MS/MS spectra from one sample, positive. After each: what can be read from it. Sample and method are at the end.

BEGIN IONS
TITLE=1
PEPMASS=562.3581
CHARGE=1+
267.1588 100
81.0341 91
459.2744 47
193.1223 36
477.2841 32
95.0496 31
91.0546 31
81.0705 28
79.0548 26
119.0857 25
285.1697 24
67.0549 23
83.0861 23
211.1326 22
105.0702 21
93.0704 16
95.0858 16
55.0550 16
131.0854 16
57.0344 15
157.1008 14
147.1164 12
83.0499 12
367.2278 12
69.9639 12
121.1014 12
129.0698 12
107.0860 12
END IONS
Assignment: C28H52NO10+; most likely C28H48O10 as [M+NH4]+. No structure assigned. Energy setting: 27.5.
Annotated peaks: 55.0550 = C4H7+ | 57.0344 = C3H5O+ | 67.0549 = C5H7+ | 79.0548 = C6H7+ | 81.0341 = C5H5O+ | 81.0705 = C6H9+ | 83.0499 = C5H7O+ | 83.0861 = C6H11+ | 91.0546 = C7H7+ | 93.0704 = C7H9+ | 95.0496 = C6H7O+ | 95.0858 = C7H11+ | 105.0702 = C8H9+ | 107.0860 = C8H11+ | 119.0857 = C9H11+ | 121.1014 = C9H13+ | 129.0698 = C10H9+ | 131.0854 = C10H11+ | 147.1164 = C11H15+ | 157.1008 = C12H13+ | 193.1223 = C12H17O2+ | 211.1326 = C12H19O3+ | 267.1588 = C15H23O4+ | 285.1697 = C15H25O5+ | 459.2744 = C27H39O6+ | 477.2841 = C27H41O7+ loss of CH11NO3

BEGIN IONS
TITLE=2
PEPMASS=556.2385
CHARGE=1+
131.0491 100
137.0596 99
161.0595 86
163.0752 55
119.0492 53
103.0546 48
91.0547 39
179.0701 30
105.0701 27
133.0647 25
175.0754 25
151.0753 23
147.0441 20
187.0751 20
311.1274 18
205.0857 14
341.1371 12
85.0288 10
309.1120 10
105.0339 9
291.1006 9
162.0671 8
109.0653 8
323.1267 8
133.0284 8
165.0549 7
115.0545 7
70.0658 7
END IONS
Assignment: Composition C26H38NO12+; not identified further. Energy setting: 27.5.
Annotated peaks: 85.0288 = C4H5O2+ | 91.0547 = C7H7+ | 103.0546 = C8H7+ | 105.0339 = C7H5O+ | 105.0701 = C8H9+ | 109.0653 = C7H9O+ | 115.0545 = C9H7+ | 119.0492 = C8H7O+ | 131.0491 = C9H7O+ | 133.0284 = C8H5O2+ | 133.0647 = C9H9O+ | 137.0596 = C8H9O2+ | 147.0441 = C9H7O2+ | 151.0753 = C9H11O2+ | 161.0595 = C10H9O2+ | 163.0752 = C10H11O2+ | 165.0549 = C9H9O3+ | 175.0754 = C11H11O2+ | 179.0701 = C10H11O3+ | 187.0751 = C12H11O2+ | 205.0857 = C12H13O3+

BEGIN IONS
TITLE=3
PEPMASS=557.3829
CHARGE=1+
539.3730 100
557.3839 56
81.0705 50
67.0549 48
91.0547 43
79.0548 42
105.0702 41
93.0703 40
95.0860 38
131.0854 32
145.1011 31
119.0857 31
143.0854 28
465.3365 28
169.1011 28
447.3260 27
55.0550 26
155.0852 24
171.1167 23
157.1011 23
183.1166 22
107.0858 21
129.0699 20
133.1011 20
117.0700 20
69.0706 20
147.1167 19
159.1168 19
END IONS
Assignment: Composition C34H53O6+; not identified further. Energy setting: 27.5.
Annotated peaks: 55.0550 = C4H7+ | 67.0549 = C5H7+ | 69.0706 = C5H9+ | 79.0548 = C6H7+ | 81.0705 = C6H9+ | 91.0547 = C7H7+ | 93.0703 = C7H9+ | 95.0860 = C7H11+ | 105.0702 = C8H9+ | 107.0858 = C8H11+ | 117.0700 = C9H9+ | 119.0857 = C9H11+ | 129.0699 = C10H9+ | 131.0854 = C10H11+ | 133.1011 = C10H13+ | 143.0854 = C11H11+ | 145.1011 = C11H13+ | 147.1167 = C11H15+ | 155.0852 = C12H11+ | 157.1011 = C12H13+ | 159.1168 = C12H15+ | 169.1011 = C13H13+ | 171.1167 = C13H15+ | 183.1166 = C14H15+ | 447.3260 = C31H43O2+ | 465.3365 = C31H45O3+ loss of C3H8O3 | 539.3730 = C34H51O5+ loss of H2O | 557.3839 = C34H53O6+ precursor

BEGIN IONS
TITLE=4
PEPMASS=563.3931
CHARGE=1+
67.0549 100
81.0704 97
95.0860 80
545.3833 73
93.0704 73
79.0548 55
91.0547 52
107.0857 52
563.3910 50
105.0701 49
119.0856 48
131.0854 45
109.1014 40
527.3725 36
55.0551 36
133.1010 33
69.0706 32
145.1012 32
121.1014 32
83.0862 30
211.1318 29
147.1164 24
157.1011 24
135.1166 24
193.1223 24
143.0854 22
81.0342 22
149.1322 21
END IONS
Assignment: Composition C33H55O7+; not identified further. Energy setting: 27.5.
Annotated peaks: 55.0551 = C4H7+ | 67.0549 = C5H7+ | 69.0706 = C5H9+ | 79.0548 = C6H7+ | 81.0342 = C5H5O+ | 81.0704 = C6H9+ | 83.0862 = C6H11+ | 91.0547 = C7H7+ | 93.0704 = C7H9+ | 95.0860 = C7H11+ | 105.0701 = C8H9+ | 107.0857 = C8H11+ | 109.1014 = C8H13+ | 119.0856 = C9H11+ | 121.1014 = C9H13+ | 131.0854 = C10H11+ | 133.1010 = C10H13+ | 135.1166 = C10H15+ | 143.0854 = C11H11+ | 145.1012 = C11H13+ | 147.1164 = C11H15+ | 149.1322 = C11H17+ | 157.1011 = C12H13+ | 193.1223 = C12H17O2+ | 527.3725 = C33H51O5+ loss of 2 H2O | 545.3833 = C33H53O6+ loss of H2O | 563.3910 = C33H55O7+ precursor

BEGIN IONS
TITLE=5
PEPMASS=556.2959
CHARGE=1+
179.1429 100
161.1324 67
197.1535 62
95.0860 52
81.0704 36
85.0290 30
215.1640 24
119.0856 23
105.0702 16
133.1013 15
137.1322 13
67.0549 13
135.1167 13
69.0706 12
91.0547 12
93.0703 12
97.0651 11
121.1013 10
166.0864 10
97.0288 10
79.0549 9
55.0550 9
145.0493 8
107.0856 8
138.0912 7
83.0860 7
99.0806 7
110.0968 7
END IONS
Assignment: C24H46NO13+; most likely C24H42O13 as [M+NH4]+. No structure assigned. Energy setting: 27.5.
Annotated peaks: 55.0550 = C4H7+ | 67.0549 = C5H7+ | 69.0706 = C5H9+ | 79.0549 = C6H7+ | 81.0704 = C6H9+ | 83.0860 = C6H11+ | 85.0290 = C4H5O2+ | 91.0547 = C7H7+ | 93.0703 = C7H9+ | 95.0860 = C7H11+ | 97.0288 = C5H5O2+ | 97.0651 = C6H9O+ | 99.0806 = C6H11O+ | 105.0702 = C8H9+ | 107.0856 = C8H11+ | 119.0856 = C9H11+ | 121.1013 = C9H13+ | 133.1013 = C10H13+ | 135.1167 = C10H15+ | 137.1322 = C10H17+ | 145.0493 = C6H9O4+ | 161.1324 = C12H17+ | 166.0864 = C9H12NO2+ | 179.1429 = C12H19O+ | 197.1535 = C12H21O2+ | 215.1640 = C12H23O3+

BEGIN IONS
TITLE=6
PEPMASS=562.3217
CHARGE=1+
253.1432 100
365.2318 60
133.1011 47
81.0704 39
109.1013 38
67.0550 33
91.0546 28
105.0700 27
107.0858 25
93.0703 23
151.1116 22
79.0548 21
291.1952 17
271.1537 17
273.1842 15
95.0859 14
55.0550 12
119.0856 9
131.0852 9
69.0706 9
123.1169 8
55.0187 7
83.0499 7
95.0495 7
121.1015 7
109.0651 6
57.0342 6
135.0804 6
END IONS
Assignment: C27H48NO11+; most likely C27H44O11 as [M+NH4]+. No structure assigned. Energy setting: 27.5.
Annotated peaks: 55.0187 = C3H3O+ | 55.0550 = C4H7+ | 57.0342 = C3H5O+ | 67.0550 = C5H7+ | 69.0706 = C5H9+ | 79.0548 = C6H7+ | 81.0704 = C6H9+ | 83.0499 = C5H7O+ | 91.0546 = C7H7+ | 93.0703 = C7H9+ | 95.0495 = C6H7O+ | 95.0859 = C7H11+ | 105.0700 = C8H9+ | 107.0858 = C8H11+ | 109.0651 = C7H9O+ | 109.1013 = C8H13+ | 119.0856 = C9H11+ | 121.1015 = C9H13+ | 123.1169 = C9H15+ | 131.0852 = C10H11+ | 133.1011 = C10H13+ | 135.0804 = C9H11O+ | 151.1116 = C10H15O+ | 253.1432 = C14H21O4+ | 271.1537 = C14H23O5+ | 273.1842 = C18H25O2+ | 291.1952 = C18H27O3+ | 365.2318 = C21H33O5+

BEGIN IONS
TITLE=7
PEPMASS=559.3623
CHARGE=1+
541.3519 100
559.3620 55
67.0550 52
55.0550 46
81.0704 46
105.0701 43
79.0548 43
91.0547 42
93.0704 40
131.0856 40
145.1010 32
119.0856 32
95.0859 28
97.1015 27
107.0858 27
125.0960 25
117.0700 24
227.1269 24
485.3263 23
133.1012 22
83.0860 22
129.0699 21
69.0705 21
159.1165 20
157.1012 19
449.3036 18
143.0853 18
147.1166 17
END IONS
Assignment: Composition C33H51O7+; not identified further. Energy setting: 27.5.
Annotated peaks: 55.0550 = C4H7+ | 67.0550 = C5H7+ | 69.0705 = C5H9+ | 79.0548 = C6H7+ | 81.0704 = C6H9+ | 83.0860 = C6H11+ | 91.0547 = C7H7+ | 93.0704 = C7H9+ | 95.0859 = C7H11+ | 97.1015 = C7H13+ | 105.0701 = C8H9+ | 107.0858 = C8H11+ | 117.0700 = C9H9+ | 119.0856 = C9H11+ | 125.0960 = C8H13O+ | 129.0699 = C10H9+ | 131.0856 = C10H11+ | 133.1012 = C10H13+ | 143.0853 = C11H11+ | 145.1010 = C11H13+ | 147.1166 = C11H15+ | 157.1012 = C12H13+ | 159.1165 = C12H15+ | 485.3263 = C30H45O5+ loss of C3H6O2 | 541.3519 = C33H49O6+ loss of H2O | 559.3620 = C33H51O7+ precursor

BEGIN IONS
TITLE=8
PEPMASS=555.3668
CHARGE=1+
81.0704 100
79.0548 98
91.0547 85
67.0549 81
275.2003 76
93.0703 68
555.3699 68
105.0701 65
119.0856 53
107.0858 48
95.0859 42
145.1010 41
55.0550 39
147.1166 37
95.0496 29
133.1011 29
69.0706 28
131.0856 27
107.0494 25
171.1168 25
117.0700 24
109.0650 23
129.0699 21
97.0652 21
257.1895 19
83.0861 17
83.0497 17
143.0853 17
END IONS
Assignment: Composition C34H51O6+; not identified further. Energy setting: 27.5.
Annotated peaks: 55.0550 = C4H7+ | 67.0549 = C5H7+ | 69.0706 = C5H9+ | 79.0548 = C6H7+ | 81.0704 = C6H9+ | 83.0497 = C5H7O+ | 83.0861 = C6H11+ | 91.0547 = C7H7+ | 93.0703 = C7H9+ | 95.0496 = C6H7O+ | 95.0859 = C7H11+ | 97.0652 = C6H9O+ | 105.0701 = C8H9+ | 107.0494 = C7H7O+ | 107.0858 = C8H11+ | 109.0650 = C7H9O+ | 117.0700 = C9H9+ | 119.0856 = C9H11+ | 129.0699 = C10H9+ | 131.0856 = C10H11+ | 133.1011 = C10H13+ | 143.0853 = C11H11+ | 145.1010 = C11H13+ | 147.1166 = C11H15+ | 171.1168 = C13H15+ | 257.1895 = C18H25O+ | 275.2003 = C18H27O2+ | 555.3699 = C34H51O6+ precursor

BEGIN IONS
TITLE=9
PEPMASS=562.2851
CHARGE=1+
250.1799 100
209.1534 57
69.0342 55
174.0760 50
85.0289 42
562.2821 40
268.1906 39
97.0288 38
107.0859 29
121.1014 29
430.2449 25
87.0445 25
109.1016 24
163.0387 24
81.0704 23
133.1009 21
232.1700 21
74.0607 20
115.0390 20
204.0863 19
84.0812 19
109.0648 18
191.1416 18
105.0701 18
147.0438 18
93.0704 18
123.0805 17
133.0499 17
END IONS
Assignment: Composition C26H44NO12+; not identified further. Energy setting: 27.5.
Annotated peaks: 69.0342 = C4H5O+ | 74.0607 = C3H8NO+ | 81.0704 = C6H9+ | 84.0812 = C5H10N+ | 85.0289 = C4H5O2+ | 87.0445 = C4H7O2+ | 93.0704 = C7H9+ | 97.0288 = C5H5O2+ | 105.0701 = C8H9+ | 107.0859 = C8H11+ | 109.0648 = C7H9O+ | 109.1016 = C8H13+ | 115.0390 = C5H7O3+ | 121.1014 = C9H13+ | 123.0805 = C8H11O+ | 133.0499 = C5H9O4+ | 133.1009 = C10H13+ | 147.0438 = C9H7O2+ | 163.0387 = C9H7O3+ | 174.0760 = C7H12NO4+ | 204.0863 = C8H14NO5+ | 209.1534 = C13H21O2+ | 232.1700 = C15H22NO+ | 250.1799 = C15H24NO2+ | 268.1906 = C15H26NO3+ | 430.2449 = C21H36NO8+ | 562.2821 = C26H44NO12+ precursor

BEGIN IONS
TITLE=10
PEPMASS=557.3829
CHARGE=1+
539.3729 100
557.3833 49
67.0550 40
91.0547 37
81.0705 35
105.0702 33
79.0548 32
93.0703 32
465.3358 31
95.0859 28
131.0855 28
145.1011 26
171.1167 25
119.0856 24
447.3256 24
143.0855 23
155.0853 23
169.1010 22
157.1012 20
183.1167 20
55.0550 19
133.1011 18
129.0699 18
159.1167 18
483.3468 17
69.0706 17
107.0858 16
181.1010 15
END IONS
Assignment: Composition C34H53O6+; not identified further. Energy setting: 27.5.
Annotated peaks: 55.0550 = C4H7+ | 67.0550 = C5H7+ | 69.0706 = C5H9+ | 79.0548 = C6H7+ | 81.0705 = C6H9+ | 91.0547 = C7H7+ | 93.0703 = C7H9+ | 95.0859 = C7H11+ | 105.0702 = C8H9+ | 107.0858 = C8H11+ | 119.0856 = C9H11+ | 129.0699 = C10H9+ | 131.0855 = C10H11+ | 133.1011 = C10H13+ | 143.0855 = C11H11+ | 145.1011 = C11H13+ | 155.0853 = C12H11+ | 157.1012 = C12H13+ | 159.1167 = C12H15+ | 169.1010 = C13H13+ | 171.1167 = C13H15+ | 181.1010 = C14H13+ | 183.1167 = C14H15+ | 447.3256 = C31H43O2+ | 465.3358 = C31H45O3+ loss of C3H8O3 | 483.3468 = C31H47O4+ loss of C3H6O2 | 539.3729 = C34H51O5+ loss of H2O | 557.3833 = C34H53O6+ precursor

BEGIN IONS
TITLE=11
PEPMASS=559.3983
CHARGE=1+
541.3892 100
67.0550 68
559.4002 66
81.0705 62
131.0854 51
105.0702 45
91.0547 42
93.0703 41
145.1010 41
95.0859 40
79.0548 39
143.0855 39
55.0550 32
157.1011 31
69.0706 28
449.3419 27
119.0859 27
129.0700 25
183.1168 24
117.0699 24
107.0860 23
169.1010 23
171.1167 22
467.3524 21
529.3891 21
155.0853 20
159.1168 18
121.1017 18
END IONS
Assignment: Composition C34H55O6+; not identified further. Energy setting: 27.5.
Annotated peaks: 55.0550 = C4H7+ | 67.0550 = C5H7+ | 69.0706 = C5H9+ | 79.0548 = C6H7+ | 81.0705 = C6H9+ | 91.0547 = C7H7+ | 93.0703 = C7H9+ | 95.0859 = C7H11+ | 105.0702 = C8H9+ | 107.0860 = C8H11+ | 117.0699 = C9H9+ | 119.0859 = C9H11+ | 121.1017 = C9H13+ | 129.0700 = C10H9+ | 131.0854 = C10H11+ | 143.0855 = C11H11+ | 145.1010 = C11H13+ | 155.0853 = C12H11+ | 157.1011 = C12H13+ | 159.1168 = C12H15+ | 169.1010 = C13H13+ | 171.1167 = C13H15+ | 183.1168 = C14H15+ | 449.3419 = C31H45O2+ | 467.3524 = C31H47O3+ loss of C3H8O3 | 529.3891 = C33H53O5+ loss of CH2O | 541.3892 = C34H53O5+ loss of H2O | 559.4002 = C34H55O6+ precursor

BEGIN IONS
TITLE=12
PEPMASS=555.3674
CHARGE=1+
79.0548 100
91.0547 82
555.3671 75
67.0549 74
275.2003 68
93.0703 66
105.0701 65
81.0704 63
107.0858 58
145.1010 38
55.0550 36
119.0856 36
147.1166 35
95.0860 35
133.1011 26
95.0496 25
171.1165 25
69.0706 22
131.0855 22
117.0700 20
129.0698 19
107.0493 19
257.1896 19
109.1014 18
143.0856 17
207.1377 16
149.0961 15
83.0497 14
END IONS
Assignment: Composition C34H51O6+; not identified further. Energy setting: 27.5.
Annotated peaks: 55.0550 = C4H7+ | 67.0549 = C5H7+ | 69.0706 = C5H9+ | 79.0548 = C6H7+ | 81.0704 = C6H9+ | 83.0497 = C5H7O+ | 91.0547 = C7H7+ | 93.0703 = C7H9+ | 95.0496 = C6H7O+ | 95.0860 = C7H11+ | 105.0701 = C8H9+ | 107.0493 = C7H7O+ | 107.0858 = C8H11+ | 109.1014 = C8H13+ | 117.0700 = C9H9+ | 119.0856 = C9H11+ | 129.0698 = C10H9+ | 131.0855 = C10H11+ | 133.1011 = C10H13+ | 143.0856 = C11H11+ | 145.1010 = C11H13+ | 147.1166 = C11H15+ | 149.0961 = C10H13O+ | 171.1165 = C13H15+ | 207.1377 = C13H19O2+ | 257.1896 = C18H25O+ | 275.2003 = C18H27O2+ | 555.3671 = C34H51O6+ precursor

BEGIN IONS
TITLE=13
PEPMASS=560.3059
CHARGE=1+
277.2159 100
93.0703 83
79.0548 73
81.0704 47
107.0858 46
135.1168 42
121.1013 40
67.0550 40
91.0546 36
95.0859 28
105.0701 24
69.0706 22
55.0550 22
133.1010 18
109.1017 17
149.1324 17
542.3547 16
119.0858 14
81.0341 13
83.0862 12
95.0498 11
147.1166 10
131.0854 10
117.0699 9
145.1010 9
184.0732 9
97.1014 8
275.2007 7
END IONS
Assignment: C27H46NO11+; most likely C27H42O11 as [M+NH4]+. No structure assigned. Likely class: Fatty Acyls. Energy setting: 27.5.
Annotated peaks: 55.0550 = C4H7+ | 67.0550 = C5H7+ | 69.0706 = C5H9+ | 79.0548 = C6H7+ | 81.0341 = C5H5O+ | 81.0704 = C6H9+ | 83.0862 = C6H11+ | 91.0546 = C7H7+ | 93.0703 = C7H9+ | 95.0498 = C6H7O+ | 95.0859 = C7H11+ | 97.1014 = C7H13+ | 105.0701 = C8H9+ | 107.0858 = C8H11+ | 109.1017 = C8H13+ | 117.0699 = C9H9+ | 119.0858 = C9H11+ | 121.1013 = C9H13+ | 131.0854 = C10H11+ | 133.1010 = C10H13+ | 135.1168 = C10H15+ | 145.1010 = C11H13+ | 147.1166 = C11H15+ | 149.1324 = C11H17+ | 275.2007 = C18H27O2+ | 277.2159 = C18H29O2+

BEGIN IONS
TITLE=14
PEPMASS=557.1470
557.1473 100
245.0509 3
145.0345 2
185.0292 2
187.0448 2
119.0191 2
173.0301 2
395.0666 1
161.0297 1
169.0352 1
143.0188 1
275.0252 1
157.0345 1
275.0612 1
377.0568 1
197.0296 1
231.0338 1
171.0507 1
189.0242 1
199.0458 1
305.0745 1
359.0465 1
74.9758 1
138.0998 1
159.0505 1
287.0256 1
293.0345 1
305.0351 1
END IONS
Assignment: No annotation. Energy setting: 27.5.

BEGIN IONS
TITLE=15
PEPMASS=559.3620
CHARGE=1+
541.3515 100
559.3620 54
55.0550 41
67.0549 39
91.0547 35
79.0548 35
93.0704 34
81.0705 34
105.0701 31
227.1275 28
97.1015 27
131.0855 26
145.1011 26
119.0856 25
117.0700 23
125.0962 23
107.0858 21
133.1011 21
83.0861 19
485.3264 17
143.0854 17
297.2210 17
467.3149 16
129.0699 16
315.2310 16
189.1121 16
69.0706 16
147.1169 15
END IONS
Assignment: Composition C33H51O7+; not identified further. Energy setting: 27.5.
Annotated peaks: 55.0550 = C4H7+ | 67.0549 = C5H7+ | 69.0706 = C5H9+ | 79.0548 = C6H7+ | 81.0705 = C6H9+ | 83.0861 = C6H11+ | 91.0547 = C7H7+ | 93.0704 = C7H9+ | 97.1015 = C7H13+ | 105.0701 = C8H9+ | 107.0858 = C8H11+ | 117.0700 = C9H9+ | 119.0856 = C9H11+ | 125.0962 = C8H13O+ | 129.0699 = C10H9+ | 131.0855 = C10H11+ | 133.1011 = C10H13+ | 143.0854 = C11H11+ | 145.1011 = C11H13+ | 147.1169 = C11H15+ | 189.1121 = C9H17O4+ | 227.1275 = C12H19O4+ | 297.2210 = C21H29O+ | 467.3149 = C30H43O4+ loss of C3H8O3 | 485.3264 = C30H45O5+ loss of C3H6O2 | 541.3515 = C33H49O6+ loss of H2O | 559.3620 = C33H51O7+ precursor

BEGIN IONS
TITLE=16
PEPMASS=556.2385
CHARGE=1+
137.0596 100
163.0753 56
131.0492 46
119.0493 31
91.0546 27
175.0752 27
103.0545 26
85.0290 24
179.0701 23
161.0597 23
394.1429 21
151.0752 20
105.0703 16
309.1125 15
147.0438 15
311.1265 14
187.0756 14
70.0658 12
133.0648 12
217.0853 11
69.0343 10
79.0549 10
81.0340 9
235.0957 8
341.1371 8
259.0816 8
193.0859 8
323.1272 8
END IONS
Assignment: Composition C26H38NO12+; not identified further. Energy setting: 27.5.
Annotated peaks: 69.0343 = C4H5O+ | 79.0549 = C6H7+ | 81.0340 = C5H5O+ | 85.0290 = C4H5O2+ | 91.0546 = C7H7+ | 103.0545 = C8H7+ | 105.0703 = C8H9+ | 119.0493 = C8H7O+ | 131.0492 = C9H7O+ | 133.0648 = C9H9O+ | 137.0596 = C8H9O2+ | 147.0438 = C9H7O2+ | 151.0752 = C9H11O2+ | 161.0597 = C10H9O2+ | 163.0753 = C10H11O2+ | 175.0752 = C11H11O2+ | 179.0701 = C10H11O3+ | 187.0756 = C12H11O2+ | 193.0859 = C11H13O3+ | 217.0853 = C13H13O3+ | 235.0957 = C13H15O4+ | 259.0816 = C11H15O7+

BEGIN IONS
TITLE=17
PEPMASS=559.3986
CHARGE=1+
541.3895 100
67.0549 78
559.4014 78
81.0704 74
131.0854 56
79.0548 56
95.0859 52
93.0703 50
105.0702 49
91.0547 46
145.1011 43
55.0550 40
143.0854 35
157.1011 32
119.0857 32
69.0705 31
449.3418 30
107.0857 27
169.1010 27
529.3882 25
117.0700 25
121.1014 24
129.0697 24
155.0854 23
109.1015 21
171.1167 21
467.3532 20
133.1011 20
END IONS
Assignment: Composition C34H55O6+; not identified further. Energy setting: 27.5.
Annotated peaks: 55.0550 = C4H7+ | 67.0549 = C5H7+ | 69.0705 = C5H9+ | 79.0548 = C6H7+ | 81.0704 = C6H9+ | 91.0547 = C7H7+ | 93.0703 = C7H9+ | 95.0859 = C7H11+ | 105.0702 = C8H9+ | 107.0857 = C8H11+ | 109.1015 = C8H13+ | 117.0700 = C9H9+ | 119.0857 = C9H11+ | 121.1014 = C9H13+ | 129.0697 = C10H9+ | 131.0854 = C10H11+ | 133.1011 = C10H13+ | 143.0854 = C11H11+ | 145.1011 = C11H13+ | 155.0854 = C12H11+ | 157.1011 = C12H13+ | 169.1010 = C13H13+ | 171.1167 = C13H15+ | 449.3418 = C31H45O2+ | 467.3532 = C31H47O3+ loss of C3H8O3 | 529.3882 = C33H53O5+ loss of CH2O | 541.3895 = C34H53O5+ loss of H2O | 559.4014 = C34H55O6+ precursor

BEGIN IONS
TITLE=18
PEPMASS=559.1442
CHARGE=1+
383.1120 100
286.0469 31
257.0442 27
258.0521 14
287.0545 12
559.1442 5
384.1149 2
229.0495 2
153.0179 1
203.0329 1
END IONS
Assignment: C27H27O13+; most likely C27H26O13 as [M+H]+. No structure assigned. Likely class: Flavonoids. Energy setting: 27.5.
Annotated peaks: 257.0442 = C14H9O5+ | 258.0521 = C14H10O5+• | 286.0469 = C15H10O6+• | 287.0545 = C15H11O6+ | 383.1120 = C21H19O7+ | 559.1442 = C27H27O13+ precursor

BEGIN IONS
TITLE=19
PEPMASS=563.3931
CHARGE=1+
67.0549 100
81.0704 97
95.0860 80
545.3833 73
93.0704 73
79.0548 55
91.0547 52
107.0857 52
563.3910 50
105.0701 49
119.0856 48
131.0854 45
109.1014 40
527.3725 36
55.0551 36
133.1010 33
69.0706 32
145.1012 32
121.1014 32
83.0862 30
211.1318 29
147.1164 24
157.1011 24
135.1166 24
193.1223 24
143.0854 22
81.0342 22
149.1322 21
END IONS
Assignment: Composition C33H55O7+; not identified further. Energy setting: 27.5.
Annotated peaks: 55.0551 = C4H7+ | 67.0549 = C5H7+ | 69.0706 = C5H9+ | 79.0548 = C6H7+ | 81.0342 = C5H5O+ | 81.0704 = C6H9+ | 83.0862 = C6H11+ | 91.0547 = C7H7+ | 93.0704 = C7H9+ | 95.0860 = C7H11+ | 105.0701 = C8H9+ | 107.0857 = C8H11+ | 109.1014 = C8H13+ | 119.0856 = C9H11+ | 121.1014 = C9H13+ | 131.0854 = C10H11+ | 133.1010 = C10H13+ | 135.1166 = C10H15+ | 143.0854 = C11H11+ | 145.1012 = C11H13+ | 147.1164 = C11H15+ | 149.1322 = C11H17+ | 157.1011 = C12H13+ | 193.1223 = C12H17O2+ | 527.3725 = C33H51O5+ loss of 2 H2O | 545.3833 = C33H53O6+ loss of H2O | 563.3910 = C33H55O7+ precursor

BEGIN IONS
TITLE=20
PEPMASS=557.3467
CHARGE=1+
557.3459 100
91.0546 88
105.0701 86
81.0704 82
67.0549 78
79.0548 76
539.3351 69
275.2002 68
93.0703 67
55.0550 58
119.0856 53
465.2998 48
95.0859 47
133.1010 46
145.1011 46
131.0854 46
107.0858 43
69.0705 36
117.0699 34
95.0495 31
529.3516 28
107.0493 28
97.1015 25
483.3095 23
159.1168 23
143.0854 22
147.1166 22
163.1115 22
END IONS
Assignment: Composition C33H49O7+; not identified further. Energy setting: 27.5.
Annotated peaks: 55.0550 = C4H7+ | 67.0549 = C5H7+ | 69.0705 = C5H9+ | 79.0548 = C6H7+ | 81.0704 = C6H9+ | 91.0546 = C7H7+ | 93.0703 = C7H9+ | 95.0495 = C6H7O+ | 95.0859 = C7H11+ | 97.1015 = C7H13+ | 105.0701 = C8H9+ | 107.0493 = C7H7O+ | 107.0858 = C8H11+ | 117.0699 = C9H9+ | 119.0856 = C9H11+ | 131.0854 = C10H11+ | 133.1010 = C10H13+ | 143.0854 = C11H11+ | 145.1011 = C11H13+ | 147.1166 = C11H15+ | 159.1168 = C12H15+ | 163.1115 = C11H15O+ | 275.2002 = C18H27O2+ | 465.2998 = C30H41O4+ loss of C3H8O3 | 483.3095 = C30H43O5+ loss of C3H6O2 | 529.3516 = C32H49O6+ loss of CO | 557.3459 = C33H49O7+ precursor

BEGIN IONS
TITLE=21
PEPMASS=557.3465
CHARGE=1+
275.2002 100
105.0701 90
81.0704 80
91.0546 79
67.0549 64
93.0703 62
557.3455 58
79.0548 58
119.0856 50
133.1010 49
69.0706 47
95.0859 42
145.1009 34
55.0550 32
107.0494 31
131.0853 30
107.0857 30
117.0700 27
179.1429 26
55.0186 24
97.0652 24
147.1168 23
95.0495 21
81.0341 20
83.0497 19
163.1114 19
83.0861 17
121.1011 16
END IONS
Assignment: Composition C33H49O7+; not identified further. Energy setting: 27.5.
Annotated peaks: 55.0186 = C3H3O+ | 55.0550 = C4H7+ | 67.0549 = C5H7+ | 69.0706 = C5H9+ | 79.0548 = C6H7+ | 81.0341 = C5H5O+ | 81.0704 = C6H9+ | 83.0497 = C5H7O+ | 83.0861 = C6H11+ | 91.0546 = C7H7+ | 93.0703 = C7H9+ | 95.0495 = C6H7O+ | 95.0859 = C7H11+ | 97.0652 = C6H9O+ | 105.0701 = C8H9+ | 107.0494 = C7H7O+ | 107.0857 = C8H11+ | 117.0700 = C9H9+ | 119.0856 = C9H11+ | 121.1011 = C9H13+ | 131.0853 = C10H11+ | 133.1010 = C10H13+ | 145.1009 = C11H13+ | 147.1168 = C11H15+ | 163.1114 = C11H15O+ | 179.1429 = C12H19O+ | 275.2002 = C18H27O2+ | 557.3455 = C33H49O7+ precursor

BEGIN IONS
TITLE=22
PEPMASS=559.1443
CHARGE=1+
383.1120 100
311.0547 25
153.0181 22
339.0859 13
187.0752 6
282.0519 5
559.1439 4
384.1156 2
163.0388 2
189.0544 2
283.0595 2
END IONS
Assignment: C27H27O13+; most likely C27H26O13 as [M+H]+. No structure assigned. Energy setting: 27.5.
Annotated peaks: 153.0181 = C7H5O4+ | 187.0752 = C12H11O2+ | 311.0547 = C17H11O6+ | 339.0859 = C19H15O6+ | 383.1120 = C21H19O7+ | 559.1439 = C27H27O13+ precursor

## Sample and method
Source given for the study: Catalpa ovata
Acquired on: Q Exactive
Dataset: Reference metabolome of Catalpa ovata, several tissues, redundant spectra removed
